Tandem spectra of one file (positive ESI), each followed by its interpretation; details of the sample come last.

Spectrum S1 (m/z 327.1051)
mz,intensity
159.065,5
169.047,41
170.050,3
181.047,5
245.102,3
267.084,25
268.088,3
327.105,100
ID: Ion C13H20NaO8+, likely [M+Na]+ of C13H20O8; structure open. Class: Carboxylic acids and derivatives. Estimated probability 0.99. Elutes at 4.1 min.
Annotated peaks: 159.065 C7H11O4+ (loss of C6H9NaO4); 169.047 C6H10NaO4+ (loss of C7H10O4); 181.047 C7H10NaO4+ (loss of C6H10O4); 245.102 C11H17O6+ (loss of C2H3NaO2); 267.084 C11H16NaO6+ (loss of C2H4O2); 327.105 precursor
Candidates for C13H20O8 [M+Na]+, with the chance of each: CC(=O)OCC(COC(=O)CCCCC(=O)O)OC(C)=O (in silico) 0.08; CC(=O)OCC(COC(C)=O)OC(=O)CCCCC(=O)O (in silico) 0.07; none of these 0.85

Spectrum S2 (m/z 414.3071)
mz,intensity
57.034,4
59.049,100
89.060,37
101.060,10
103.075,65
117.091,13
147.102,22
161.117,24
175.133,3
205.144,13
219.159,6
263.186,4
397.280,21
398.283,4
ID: Ion C19H44NO8+, likely [M+NH4]+ of C19H40O8; structure open. Class: Organooxygen compounds. Estimated probability 0.95. Elutes at 4.2 min.
Annotated peaks: 57.034 C3H5O+; 59.049 C3H7O+; 89.060 C4H9O2+; 101.060 C5H9O2+; 103.075 C5H11O2+; 117.091 C6H13O2+; 147.102 C7H15O3+; 161.117 C8H17O3+; 205.144 C10H21O4+; 219.159 C11H23O4+ (loss of C8H21NO4); 397.280 C19H41O8+ (loss of NH3)
Candidates for C19H40O8 [M+NH4]+, with the chance of each: CC(CO)OCC(C)OCC(C)OCC(C)OCC(C)OCCOCCO (in silico) 0.08; CC(O)COC(C)COC(C)COC(C)COC(C)COCCOCCO (in silico) 0.03; none of these 0.89

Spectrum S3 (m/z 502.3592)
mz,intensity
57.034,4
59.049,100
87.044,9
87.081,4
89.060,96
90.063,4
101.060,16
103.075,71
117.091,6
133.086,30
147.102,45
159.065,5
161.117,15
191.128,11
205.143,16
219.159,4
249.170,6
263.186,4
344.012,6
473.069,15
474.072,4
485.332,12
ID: Ion C23H52NO10+, likely [M+NH4]+ of C23H48O10; structure open. Class: Organooxygen compounds. Estimated probability 0.96. Elutes at 4.3 min.
Annotated peaks: 57.034 C3H5O+; 59.049 C3H7O+; 87.044 C4H7O2+; 89.060 C4H9O2+; 101.060 C5H9O2+; 103.075 C5H11O2+; 117.091 C6H13O2+; 133.086 C6H13O3+; 147.102 C7H15O3+; 159.065 C7H11O4+; 161.117 C8H17O3+; 191.128 C9H19O4+; 205.143 C10H21O4+; 249.170 C12H25O5+; 263.186 C13H27O5+; 485.332 C23H49O10+ (loss of NH3)
Candidates for C23H48O10 [M+NH4]+, with the chance of each: CCCCOCCOCCOCCOCCOCCOCCOCCOCCOCCOC 0.20; none of these 0.80

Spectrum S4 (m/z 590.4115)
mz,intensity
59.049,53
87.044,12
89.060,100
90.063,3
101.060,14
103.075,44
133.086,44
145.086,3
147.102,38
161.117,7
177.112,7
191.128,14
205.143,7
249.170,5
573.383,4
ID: Ion C27H60NO12+, likely [M+NH4]+ of C27H56O12; structure open. Class: Organooxygen compounds. Estimated probability 0.94. Elutes at 4.4 min.
Annotated peaks: 59.049 C3H7O+; 87.044 C4H7O2+; 89.060 C4H9O2+; 101.060 C5H9O2+; 103.075 C5H11O2+; 133.086 C6H13O3+; 147.102 C7H15O3+; 161.117 C8H17O3+; 177.112 C8H17O4+; 191.128 C9H19O4+; 205.143 C10H21O4+; 249.170 C12H25O5+; 573.383 C27H57O12+ (loss of NH3)

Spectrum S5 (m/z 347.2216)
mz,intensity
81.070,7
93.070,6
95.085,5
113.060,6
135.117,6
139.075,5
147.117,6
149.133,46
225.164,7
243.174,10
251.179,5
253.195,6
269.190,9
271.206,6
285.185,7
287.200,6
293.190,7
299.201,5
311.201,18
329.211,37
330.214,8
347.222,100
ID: Ion C21H31O4+, likely [M+H]+ of C21H30O4; structure open. Estimated probability 0.71. Elutes at 4.1 min.
Annotated peaks: 81.070 C6H9+; 93.070 C7H9+; 95.085 C7H11+; 113.060 C6H9O2+; 135.117 C10H15+; 139.075 C8H11O2+; 147.117 C11H15+; 149.133 C11H17+ (loss of C10H14O4); 225.164 C17H21+ (loss of C4H10O4); 243.174 C17H23O+ (loss of C4H8O3); 251.179 C19H23+ (loss of C2H8O4); 253.195 C19H25+ (loss of C2H6O4); 269.190 C19H25O+ (loss of C2H6O3); 271.206 C19H27O+ (loss of C2H4O3); 285.185 C19H25O2+ (loss of C2H6O2); 287.200 C19H27O2+ (loss of C2H4O2); 293.190 C21H25O+ (loss of 3 H2O); 299.201 C20H27O2+ (loss of CH4O2); 311.201 C21H27O2+ (loss of 2 H2O); 329.211 C21H29O3+ (loss of H2O); 347.222 precursor
Candidates, with the chance of each: Tetrahydrocortisone, CC12CCC(O)CC1CCC1C2C(=O)CC2(C)C1CCC2(O)C(=O)CO as [M+H-H2O]+ 0.19; CC12CCCC=C1CCC1C2C(=O)CC2(C)C1CCC2(O)C(=O)CO as [M+H]+ 0.09; 21-hydroxy-5beta-pregnane-3,11,20-trione, CC12CC(=O)C3C(CCC4CC(=O)CCC43C)C1CCC2C(=O)CO as [M+H]+ 0.06; none of these 0.66

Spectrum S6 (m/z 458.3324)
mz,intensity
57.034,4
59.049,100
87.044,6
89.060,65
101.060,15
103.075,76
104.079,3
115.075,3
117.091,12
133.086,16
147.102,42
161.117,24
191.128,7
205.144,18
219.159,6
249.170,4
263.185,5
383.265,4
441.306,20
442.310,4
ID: Ion C21H48NO9+, likely [M+NH4]+ of C21H44O9; structure open. Class: Organooxygen compounds. Estimated probability 0.95. Elutes at 4.2 min.
Annotated peaks: 57.034 C3H5O+; 59.049 C3H7O+; 87.044 C4H7O2+; 89.060 C4H9O2+; 101.060 C5H9O2+; 103.075 C5H11O2+; 117.091 C6H13O2+; 133.086 C6H13O3+; 147.102 C7H15O3+; 161.117 C8H17O3+; 191.128 C9H19O4+; 205.144 C10H21O4+; 219.159 C11H23O4+; 441.306 C21H45O9+ (loss of NH3)
Candidates for C21H44O9 [M+NH4]+, with the chance of each: CCCCOCCOCCOCCOCCOCCOCCOCCOCCOC 0.17; none of these 0.83

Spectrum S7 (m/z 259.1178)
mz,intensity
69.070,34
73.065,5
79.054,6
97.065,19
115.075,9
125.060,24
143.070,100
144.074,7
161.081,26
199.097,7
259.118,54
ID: The ion is C12H19O6+. Estimated probability 0.92. Elutes at 4.5 min.
Annotated peaks: 69.070 C5H9+ (loss of C7H10O6); 73.065 C4H9O+ (loss of C8H10O5); 79.054 C6H7+ (loss of C6H12O6); 97.065 C6H9O+ (loss of C6H10O5); 115.075 C6H11O2+ (loss of C6H8O4); 125.060 C7H9O2+ (loss of C5H10O4); 143.070 C7H11O3+ (loss of C5H8O3); 161.081 C7H13O4+ (loss of C5H6O2); 199.097 C10H15O4+ (loss of C2H4O2); 259.118 precursor

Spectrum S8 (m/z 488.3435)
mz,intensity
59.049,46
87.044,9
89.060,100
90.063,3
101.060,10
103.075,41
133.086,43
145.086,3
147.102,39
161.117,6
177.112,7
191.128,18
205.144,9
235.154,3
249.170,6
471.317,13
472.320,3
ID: Ion C22H50NO10+, likely [M+NH4]+ of C22H46O10; structure open. Class: Organooxygen compounds. Estimated probability 0.98. Elutes at 4.1 min.
Annotated peaks: 59.049 C3H7O+; 87.044 C4H7O2+; 89.060 C4H9O2+; 101.060 C5H9O2+; 103.075 C5H11O2+; 133.086 C6H13O3+; 147.102 C7H15O3+; 161.117 C8H17O3+; 177.112 C8H17O4+; 191.128 C9H19O4+; 205.144 C10H21O4+; 249.170 C12H25O5+; 471.317 C22H47O10+ (loss of NH3)
Candidates for C22H46O10 [M+NH4]+, with the chance of each: CCCOCCOCCOCCOCCOCCOCCOCCOCCOCCOC 0.28; COCCOCCOCCOCCOCCOCCOCCOCCOCCOC(C)C 0.11; none of these 0.61

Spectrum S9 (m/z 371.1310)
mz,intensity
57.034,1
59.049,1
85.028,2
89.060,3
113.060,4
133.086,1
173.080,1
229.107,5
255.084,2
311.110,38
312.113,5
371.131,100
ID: Ion C15H24NaO9+, likely [M+Na]+ of C15H24O9; structure open. Estimated probability 0.96. Elutes at 4.2 min.
Annotated peaks: 85.028 C4H5O2+; 89.060 C4H9O2+; 113.060 C6H9O2+; 229.107 C11H17O5+ (loss of C4H7NaO4); 255.084 C10H16NaO6+ (loss of C5H8O3); 311.110 C13H20NaO7+ (loss of C2H4O2); 371.131 precursor

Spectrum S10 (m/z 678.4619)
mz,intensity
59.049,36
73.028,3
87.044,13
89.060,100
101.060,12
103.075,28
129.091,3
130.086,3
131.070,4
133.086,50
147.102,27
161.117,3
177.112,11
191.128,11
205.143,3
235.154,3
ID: Ion C31H68NO14+, likely [M+NH4]+ of C31H64O14; structure open. Class: Organooxygen compounds. Estimated probability 0.94. Elutes at 4.5 min.
Annotated peaks: 59.049 C3H7O+; 87.044 C4H7O2+; 89.060 C4H9O2+; 101.060 C5H9O2+; 103.075 C5H11O2+; 133.086 C6H13O3+; 147.102 C7H15O3+; 177.112 C8H17O4+; 191.128 C9H19O4+

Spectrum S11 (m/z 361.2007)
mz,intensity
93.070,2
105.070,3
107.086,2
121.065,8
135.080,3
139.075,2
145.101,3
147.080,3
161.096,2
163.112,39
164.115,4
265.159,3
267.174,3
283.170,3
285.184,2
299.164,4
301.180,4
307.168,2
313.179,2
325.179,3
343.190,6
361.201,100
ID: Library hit: Cortisone; C21H28O5; [M+H]+; OC1(C(=O)CO)CCC2C3CCC4=CC(=O)CCC4(C)C3C(=O)CC21C. Stereochemistry is not determined. Belongs to Lipids and lipid-like molecules > Steroids and steroid derivatives. Elutes at 4.5 min.
Annotated peaks: 93.070 C7H9+; 105.070 C8H9+; 107.086 C8H11+; 121.065 C8H9O+; 135.080 C9H11O+; 139.075 C8H11O2+; 145.101 C11H13+; 147.080 C10H11O+; 161.096 C11H13O+; 163.112 C11H15O+ (loss of C10H14O4); 265.159 C19H21O+ (loss of C2H8O4); 267.174 C19H23O+ (loss of C2H6O4); 283.170 C19H23O2+ (loss of C2H6O3); 285.184 C19H25O2+ (loss of C2H4O3); 299.164 C19H23O3+ (loss of C2H6O2); 301.180 C19H25O3+ (*C1(O)CCC2C3CCC4=CC(=O)CCC4(C)C3C(=O)CC21C); 307.168 C21H23O2+ (loss of 3 H2O); 313.179 C20H25O3+ (loss of CH4O2); 325.179 C21H25O3+ (loss of 2 H2O); 343.190 C21H27O4+ (loss of H2O); 361.201 precursor

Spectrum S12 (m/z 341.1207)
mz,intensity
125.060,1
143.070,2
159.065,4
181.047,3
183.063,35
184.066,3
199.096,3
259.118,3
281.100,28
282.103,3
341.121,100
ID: Ion C14H22NaO8+, likely [M+Na]+ of C14H22O8; structure open. Estimated probability 0.99. Elutes at 4.5 min.
Annotated peaks: 125.060 C7H9O2+; 143.070 C7H11O3+ (loss of C7H11NaO5); 159.065 C7H11O4+ (loss of C7H11NaO4); 181.047 C7H10NaO4+ (loss of C7H12O4); 183.063 C7H12NaO4+ (loss of C7H10O4); 199.096 C10H15O4+ (loss of C4H7NaO4); 259.118 C12H19O6+ (loss of C2H3NaO2); 281.100 C12H18NaO6+ (loss of C2H4O2); 341.121 precursor
Candidates for C14H22O8 [M+Na]+, with the chance of each: CC(=O)OCC(COC(=O)CCCCCC(=O)O)OC(C)=O (in silico) 0.10; CC(=O)OCC(COC(C)=O)OC(=O)CCC(C)CC(=O)O 0.07; CC(=O)OCC(COC(C)=O)OC(=O)CCCCCC(=O)O (in silico) 0.05; none of these 0.78

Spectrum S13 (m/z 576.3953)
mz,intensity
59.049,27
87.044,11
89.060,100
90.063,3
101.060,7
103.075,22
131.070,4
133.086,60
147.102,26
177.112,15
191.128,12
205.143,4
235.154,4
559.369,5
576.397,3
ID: Ion C26H58NO12+, likely [M+NH4]+ of C26H54O12; structure open. Class: Organooxygen compounds. Estimated probability 0.97. Elutes at 4.2 min.
Annotated peaks: 59.049 C3H7O+; 87.044 C4H7O2+; 89.060 C4H9O2+; 101.060 C5H9O2+; 103.075 C5H11O2+; 133.086 C6H13O3+; 147.102 C7H15O3+; 177.112 C8H17O4+; 191.128 C9H19O4+; 205.143 C10H21O4+; 559.369 C26H55O12+ (loss of NH3); 576.397 precursor
Candidates for C26H54O12 [M+NH4]+, with the chance of each: COCCOCCOCCOCCOCCOCCOCCOCCOCCOCCOCCOC(C)C 0.21; CCCOCCOCCOCCOCCOCCOCCOCCOCCOCCOCCOCCOC 0.09; CCCOCCOCCOCCOCC(COCCOCCOCCOC)OCCOCCOCCOC 0.04; none of these 0.66

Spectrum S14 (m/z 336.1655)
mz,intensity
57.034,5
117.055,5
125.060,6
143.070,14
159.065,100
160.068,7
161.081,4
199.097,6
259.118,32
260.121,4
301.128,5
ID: Ion C14H26NO8+, likely [M+NH4]+ of C14H22O8; structure open. Estimated probability 1.00. Elutes at 4.4 min.
Annotated peaks: 57.034 C3H5O+; 117.055 C5H9O3+; 125.060 C7H9O2+; 143.070 C7H11O3+ (loss of C7H15NO5); 159.065 C7H11O4+ (loss of C7H15NO4); 199.097 C10H15O4+ (loss of C4H11NO4); 259.118 C12H19O6+ (loss of C2H7NO2); 301.128 C14H21O7+ (loss of H2O + NH3)
Candidates for C14H22O8 [M+NH4]+, with the chance of each: CC(=O)OCC(COC(C)=O)OC(=O)CCC(C)CC(=O)O 0.09; CC(=O)OCC(COC(C)=O)OC(=O)CCCCCC(=O)O (in silico) 0.08; CC(=O)OCC(COC(=O)CCCCCC(=O)O)OC(C)=O (in silico) 0.05; none of these 0.78

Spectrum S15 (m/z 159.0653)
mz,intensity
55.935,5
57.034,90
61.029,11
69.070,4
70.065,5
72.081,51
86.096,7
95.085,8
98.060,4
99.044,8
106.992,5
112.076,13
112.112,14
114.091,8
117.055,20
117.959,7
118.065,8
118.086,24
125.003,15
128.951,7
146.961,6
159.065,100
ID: The ion is C7H11O4+. Possibly formed in the source. Estimated probability 0.98. Elutes at 4.5 min.
Annotated peaks: 57.034 C3H5O+ (loss of C4H6O3); 61.029 C2H5O2+ (loss of C5H6O2); 69.070 C5H9+ (loss of C2H2O4); 99.044 C5H7O2+ (loss of C2H4O2); 117.055 C5H9O3+ (loss of C2H2O); 159.065 precursor

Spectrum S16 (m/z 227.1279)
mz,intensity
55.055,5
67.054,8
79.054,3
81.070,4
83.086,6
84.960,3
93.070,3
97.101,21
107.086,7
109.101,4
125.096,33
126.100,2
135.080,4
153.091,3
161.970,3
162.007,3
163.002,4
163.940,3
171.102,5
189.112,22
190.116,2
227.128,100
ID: The ion is C12H19O4+. Estimated probability 1.00. Elutes at 4.3 min.
Annotated peaks: 55.055 C4H7+ (loss of C8H12O4); 67.054 C5H7+ (loss of C7H12O4); 79.054 C6H7+ (loss of C6H12O4); 81.070 C6H9+ (loss of C6H10O4); 83.086 C6H11+ (loss of C6H8O4); 93.070 C7H9+ (loss of C5H10O4); 97.101 C7H13+ (loss of C5H6O4); 107.086 C8H11+ (loss of C4H8O4); 109.101 C8H13+ (loss of C4H6O4); 125.096 C8H13O+ (loss of C4H6O3); 135.080 C9H11O+ (loss of C3H8O3); 153.091 C9H13O2+ (loss of C3H6O2); 171.102 C9H15O3+ (loss of C3H4O); 189.112 C9H17O4+ (loss of C3H2); 227.128 precursor

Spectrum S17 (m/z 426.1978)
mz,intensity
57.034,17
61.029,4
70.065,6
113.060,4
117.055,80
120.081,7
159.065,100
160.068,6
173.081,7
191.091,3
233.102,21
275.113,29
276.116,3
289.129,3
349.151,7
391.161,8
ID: Ion C17H32NO11+, likely [M+NH4]+ of C17H28O11; structure open. Estimated probability 0.97. Elutes at 4.1 min.
Annotated peaks: 57.034 C3H5O+; 61.029 C2H5O2+; 117.055 C5H9O3+; 159.065 C7H11O4+; 173.081 C8H13O4+; 233.102 C10H17O6+ (loss of C7H15NO5); 275.113 C12H19O7+ (loss of C5H13NO4); 349.151 C15H25O9+ (loss of C2H7NO2); 391.161 C17H27O10+ (loss of H2O + NH3)

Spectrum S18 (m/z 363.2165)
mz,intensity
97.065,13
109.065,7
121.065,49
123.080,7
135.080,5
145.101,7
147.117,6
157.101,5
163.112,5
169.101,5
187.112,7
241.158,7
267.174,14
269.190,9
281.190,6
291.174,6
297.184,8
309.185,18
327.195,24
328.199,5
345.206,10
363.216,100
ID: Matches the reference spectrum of Hydrocortisone. Formula C21H30O5, ion [M+H]+, structure CC12CCC(=O)C=C1CCC1C2C(O)CC2(C)C1CCC2(O)C(=O)CO. Elutes at 4.5 min.
Annotated peaks: 97.065 C6H9O+; 109.065 C7H9O+; 121.065 C8H9O+; 123.080 C8H11O+; 135.080 C9H11O+; 145.101 C11H13+; 147.117 C11H15+; 157.101 C12H13+; 163.112 C11H15O+; 169.101 C13H13+ (loss of C8H18O5); 187.112 C13H15O+ (loss of C8H16O4); 241.158 C17H21O+ (loss of C4H10O4); 267.174 C19H23O+ (loss of C2H8O4); 269.190 C19H25O+ (loss of C2H6O4); 281.190 C20H25O+ (loss of CH6O4); 291.174 C21H23O+ (loss of H8O4); 297.184 C20H25O2+ (loss of CH6O3); 309.185 C21H25O2+ (loss of 3 H2O); 327.195 C21H27O3+ (loss of 2 H2O); 345.206 C21H29O4+ (loss of H2O); 363.216 precursor

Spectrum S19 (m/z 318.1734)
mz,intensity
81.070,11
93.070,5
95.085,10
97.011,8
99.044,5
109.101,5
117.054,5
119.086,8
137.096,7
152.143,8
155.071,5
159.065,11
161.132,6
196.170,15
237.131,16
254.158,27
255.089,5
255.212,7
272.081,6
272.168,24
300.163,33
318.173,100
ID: Ion C15H28NO4S+, likely [M+H]+ of C15H27NO4S; structure open. Class: Carboxylic acids and derivatives. Estimated probability 0.90. Elutes at 4.4 min.
Annotated peaks: 81.070 C6H9+; 93.070 C7H9+; 95.085 C7H11+; 97.011 C5H5S+; 99.044 C5H7O2+; 109.101 C8H13+; 117.054 C5H9O3+; 119.086 C9H11+ (loss of C6H17NO4S); 137.096 C9H13O+ (loss of C6H15NO3S); 152.143 C10H18N+ (loss of C5H10O4S); 155.071 C8H11O3+ (loss of C7H17NOS); 159.065 C7H11O4+ (loss of C8H17NS); 161.132 C12H17+ (loss of C3H11NO4S); 196.170 C12H22NO+ (loss of C3H6O3S); 237.131 C14H21OS+ (loss of CH7NO3); 254.158 C14H24NOS+ (loss of CH2O2 + H2O); 272.168 C14H26NO2S+ (loss of CH2O2); 300.163 C15H26NO3S+ (loss of H2O); 318.173 precursor
Candidates for C15H27NO4S [M+H]+, with the chance of each: O=C(O)CCCCCCCCCCC1NC(C(=O)O)CS1 (in silico) 0.15; O=C(O)CCCCCCCCC=CCNC(CS)C(=O)O (in silico) 0.05; none of these 0.80

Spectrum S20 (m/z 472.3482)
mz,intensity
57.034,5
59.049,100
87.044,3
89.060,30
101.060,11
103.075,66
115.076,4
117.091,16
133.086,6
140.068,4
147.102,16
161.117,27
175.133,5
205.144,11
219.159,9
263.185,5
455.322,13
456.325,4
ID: Ion C22H50NO9+, likely [M+NH4]+ of C22H46O9; structure open. Estimated probability 0.91. Elutes at 4.6 min.
Annotated peaks: 57.034 C3H5O+; 59.049 C3H7O+; 89.060 C4H9O2+; 101.060 C5H9O2+; 103.075 C5H11O2+; 115.076 C6H11O2+; 117.091 C6H13O2+; 133.086 C6H13O3+; 147.102 C7H15O3+; 161.117 C8H17O3+; 175.133 C9H19O3+; 205.144 C10H21O4+; 219.159 C11H23O4+; 455.322 C22H47O9+ (loss of NH3)

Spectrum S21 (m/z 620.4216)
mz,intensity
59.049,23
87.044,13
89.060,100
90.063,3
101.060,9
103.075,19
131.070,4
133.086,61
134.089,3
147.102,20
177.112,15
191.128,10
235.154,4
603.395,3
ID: Ion C28H62NO13+, likely [M+NH4]+ of C28H58O13; structure open. Class: Organooxygen compounds. Estimated probability 0.96. Elutes at 4.3 min.
Annotated peaks: 59.049 C3H7O+; 87.044 C4H7O2+; 89.060 C4H9O2+; 101.060 C5H9O2+; 103.075 C5H11O2+; 133.086 C6H13O3+; 147.102 C7H15O3+; 177.112 C8H17O4+; 191.128 C9H19O4+; 235.154 C11H23O5+

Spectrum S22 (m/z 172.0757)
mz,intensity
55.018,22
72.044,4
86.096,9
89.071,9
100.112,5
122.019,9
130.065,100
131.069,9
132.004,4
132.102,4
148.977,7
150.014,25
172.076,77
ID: The ion is C11H10NO+. Estimated probability 0.93. Elutes at 4.3 min.
Annotated peaks: 55.018 C3H3O+ (loss of C8H7N); 72.044 C3H6NO+ (loss of C8H4); 130.065 C9H8N+ (loss of C2H2O); 172.076 precursor
Candidates, with the chance of each: Indole-3-propionic acid, O=C(O)CCc1c[nH]c2ccccc12 as [M+H-H2O]+ 0.42; 3-(1H-indol-3-yl)prop-1-en-1-one, O=C=CCc1c[nH]c2ccccc12 as [M+H]+ 0.04; none of these 0.54

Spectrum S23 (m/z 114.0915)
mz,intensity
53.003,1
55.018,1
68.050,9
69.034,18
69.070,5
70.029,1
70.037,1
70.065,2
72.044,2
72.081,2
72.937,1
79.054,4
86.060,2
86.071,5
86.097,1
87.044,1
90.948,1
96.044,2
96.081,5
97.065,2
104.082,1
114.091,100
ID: The ion is C6H12NO+. Estimated probability 1.00. Elutes at 4.3 min.
Annotated peaks: 53.003 C3HO+ (loss of C3H11N); 68.050 C4H6N+ (loss of C2H6O); 69.034 C4H5O+ (loss of C2H7N); 69.070 C5H9+ (loss of CH3NO); 70.029 C3H4NO+ (loss of C3H8); 70.065 C4H8N+ (loss of C2H4O); 72.044 C3H6NO+ (loss of C3H6); 72.081 C4H10N+ (loss of C2H2O); 79.054 C6H7+ (loss of H2O + NH3); 86.060 C4H8NO+ (loss of C2H4); 86.097 C5H12N+ (loss of CO); 96.081 C6H10N+ (loss of H2O); 97.065 C6H9O+ (loss of NH3); 114.091 precursor

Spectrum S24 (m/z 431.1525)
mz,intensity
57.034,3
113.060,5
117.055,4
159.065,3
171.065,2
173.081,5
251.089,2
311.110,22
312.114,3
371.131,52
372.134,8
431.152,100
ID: Ion C17H28NaO11+, likely [M+Na]+ of C17H28O11; structure open. Estimated probability 0.97. Elutes at 4.2 min.
Annotated peaks: 57.034 C3H5O+; 113.060 C6H9O2+; 117.055 C5H9O3+; 159.065 C7H11O4+; 171.065 C8H11O4+; 173.081 C8H13O4+; 311.110 C13H20NaO7+ (loss of C4H8O4); 371.131 C15H24NaO9+ (loss of C2H4O2); 431.152 precursor
Candidates for C17H28O11 [M+Na]+, with the chance of each: CC(=O)OCC(COCC(CO)OCC(COC(C)=O)OC(C)=O)OC(C)=O 0.20; CC(=O)OCC(COCC(O)COCC(COC(C)=O)OC(C)=O)OC(C)=O (in silico) 0.13; CC(=O)OCC(COCC(CO)OC(C)=O)OCC(COC(C)=O)OC(C)=O 0.09; none of these 0.58

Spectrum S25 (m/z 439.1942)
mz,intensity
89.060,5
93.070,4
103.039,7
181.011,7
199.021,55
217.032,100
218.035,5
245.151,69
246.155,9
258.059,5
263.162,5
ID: Ion C20H32NaO9+, likely [M+Na]+ of C20H32O9; structure open. Estimated probability 0.97. Elutes at 4.6 min.
Annotated peaks: 89.060 C4H9O2+; 103.039 C4H7O3+; 181.011 C6H6NaO5+; 199.021 C6H8NaO6+; 217.032 C6H10NaO7+; 245.151 C14H22NaO2+ (loss of C6H10O7); 263.162 C14H24NaO3+ (loss of C6H8O6)

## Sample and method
Source: Baboon
Instrument: Q Exactive
Preparation in this study: Polar C18 column, positive polarity, Q Exactive Plus, data-dependent MS2.
Study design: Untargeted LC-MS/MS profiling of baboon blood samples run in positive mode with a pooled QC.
Material: blood
Method: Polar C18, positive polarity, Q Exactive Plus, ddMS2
Study: UTEP Baboon Blood Polar-C18 Positive-Polarity QExactivePlus ddMS2
